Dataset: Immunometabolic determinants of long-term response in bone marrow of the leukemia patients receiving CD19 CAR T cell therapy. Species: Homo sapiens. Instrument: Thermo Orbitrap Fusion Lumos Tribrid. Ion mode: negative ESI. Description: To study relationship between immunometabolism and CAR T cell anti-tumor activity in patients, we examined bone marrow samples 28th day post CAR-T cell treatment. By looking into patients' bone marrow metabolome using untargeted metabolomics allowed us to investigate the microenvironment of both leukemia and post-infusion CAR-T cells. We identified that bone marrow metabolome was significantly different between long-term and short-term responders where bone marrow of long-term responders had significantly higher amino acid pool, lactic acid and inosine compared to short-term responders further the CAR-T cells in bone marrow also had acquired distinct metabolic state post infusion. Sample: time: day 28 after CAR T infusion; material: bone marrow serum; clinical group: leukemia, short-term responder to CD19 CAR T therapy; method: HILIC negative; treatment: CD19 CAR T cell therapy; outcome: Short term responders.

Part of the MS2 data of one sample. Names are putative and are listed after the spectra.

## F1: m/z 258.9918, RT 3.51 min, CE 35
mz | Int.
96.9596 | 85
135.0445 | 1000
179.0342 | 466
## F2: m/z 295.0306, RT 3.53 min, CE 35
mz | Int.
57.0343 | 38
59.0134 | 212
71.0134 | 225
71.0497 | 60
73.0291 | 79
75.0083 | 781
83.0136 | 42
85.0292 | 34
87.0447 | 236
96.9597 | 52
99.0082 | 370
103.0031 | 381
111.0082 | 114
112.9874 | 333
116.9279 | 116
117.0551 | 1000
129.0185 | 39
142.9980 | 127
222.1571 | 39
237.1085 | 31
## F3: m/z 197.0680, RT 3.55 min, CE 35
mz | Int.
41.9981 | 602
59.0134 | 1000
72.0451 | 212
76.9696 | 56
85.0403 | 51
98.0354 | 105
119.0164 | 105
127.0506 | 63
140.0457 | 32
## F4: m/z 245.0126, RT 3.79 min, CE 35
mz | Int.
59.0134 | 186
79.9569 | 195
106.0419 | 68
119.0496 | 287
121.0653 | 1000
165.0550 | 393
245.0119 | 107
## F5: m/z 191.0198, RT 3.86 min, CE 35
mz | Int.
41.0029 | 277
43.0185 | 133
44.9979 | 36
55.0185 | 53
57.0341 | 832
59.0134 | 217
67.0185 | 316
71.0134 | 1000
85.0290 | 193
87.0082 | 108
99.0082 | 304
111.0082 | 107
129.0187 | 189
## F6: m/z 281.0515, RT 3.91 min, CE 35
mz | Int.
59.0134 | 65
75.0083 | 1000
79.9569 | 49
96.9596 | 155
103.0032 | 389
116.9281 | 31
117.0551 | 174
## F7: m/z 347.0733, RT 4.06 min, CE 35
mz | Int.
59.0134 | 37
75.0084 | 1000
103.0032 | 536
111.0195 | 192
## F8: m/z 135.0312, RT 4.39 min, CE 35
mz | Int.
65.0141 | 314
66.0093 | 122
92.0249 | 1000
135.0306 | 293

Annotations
F1 (258.9918): C9H7O7S-; most likely C9H8O7S as [M-H]-. No structure assigned. Class: Cinnamic acids and derivatives. Confidence 0.99.
Assigned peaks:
179.0342: C9H7O4-
135.0445: C8H7O2-
96.9596: HO4S-
Candidates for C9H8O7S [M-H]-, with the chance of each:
caffeic acid 3-sulfate, O=C(O)C=Cc1ccc(O)c(OS(=O)(=O)O)c1 (0.12)
Caffeic acid 4-O-sulfate, O=C(O)C=Cc1ccc(OS(=O)(=O)O)c(O)c1 (0.11)
something else (0.77)
F2 (295.0306): Best ion formula, uncertain: C9H11O11-. Confidence 0.80.
Assigned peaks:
142.9980: C5H3O5-
117.0551: C5H9O3-
112.9874: C4HO4-
111.0082: C5H3O3-
103.0031: C3H3O4-
99.0082: C4H3O3-
87.0447: C4H7O2-
83.0136: C4H3O2-
75.0083: C2H3O3-
73.0291: C3H5O2-
71.0497: C4H7O-
71.0134: C3H3O2-
59.0134: C2H3O2-
F3 (197.0680): The ion is C7H9N4O3-. Confidence 0.99.
Assigned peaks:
127.0506: C5H7N2O2-
98.0354: C3H4N3O-
85.0403: C3H5N2O-
72.0451: C3H6NO-
59.0134: C2H3O2-
41.9981: CNO-
F4 (245.0126): [M-H]- of 3-(3-Hydroxyphenyl)propionic acid sulfate (C9H10O6S); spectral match. O=C(O)CCc1cccc(OS(=O)(=O)O)c1. (Phenylpropanoids and polyketides > Phenylpropanoic acids).
Assigned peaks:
245.0119: C9H9O6S- precursor
165.0550: C9H9O3- from *Oc1cccc(CCC(=O)O)c1
121.0653: C8H9O-
119.0496: C8H7O-
F5 (191.0198): C6H7O7-; most likely C6H8O7 as [M-H]-. No structure assigned.
Assigned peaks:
129.0187: C5H5O4-
111.0082: C5H3O3-
99.0082: C4H3O3-
87.0082: C3H3O3-
85.0290: C4H5O2-
71.0134: C3H3O2-
67.0185: C4H3O-
59.0134: C2H3O2-
57.0341: C3H5O-
55.0185: C3H3O-
43.0185: C2H3O-
41.0029: C2HO-
Candidates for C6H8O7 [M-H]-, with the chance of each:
Citric acid, O=C(O)CC(O)(CC(=O)O)C(=O)O (0.29)
3,5,6-trihydroxy-4-oxooxane-2-carboxylic acid, O=C1C(O)C(O)OC(C(=O)O)C1O (0.12)
Isocitric acid, O=C(O)CC(C(=O)O)C(O)C(=O)O (0.10)
Glucaro-1,4-lactone, O=C1OC(C(O)C(=O)O)C(O)C1O (0.08)
something else (0.41)
F6 (281.0515): The ion is C9H13O10-.
Assigned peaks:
117.0551: C5H9O3-
103.0032: C3H3O4-
75.0083: C2H3O3-
59.0134: C2H3O2-
F7 (347.0733): Best ion formula, uncertain: C12H15N2O10-. Confidence 0.68.
Assigned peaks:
111.0195: C4H3N2O2-
103.0032: C3H3O4-
75.0084: C2H3O3-
F8 (135.0312): The ion is C5H3N4O-. Class: Imidazopyrimidines.
Assigned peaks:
135.0306: C5H3N4O- precursor
92.0249: C4H2N3-
65.0141: C3HN2-
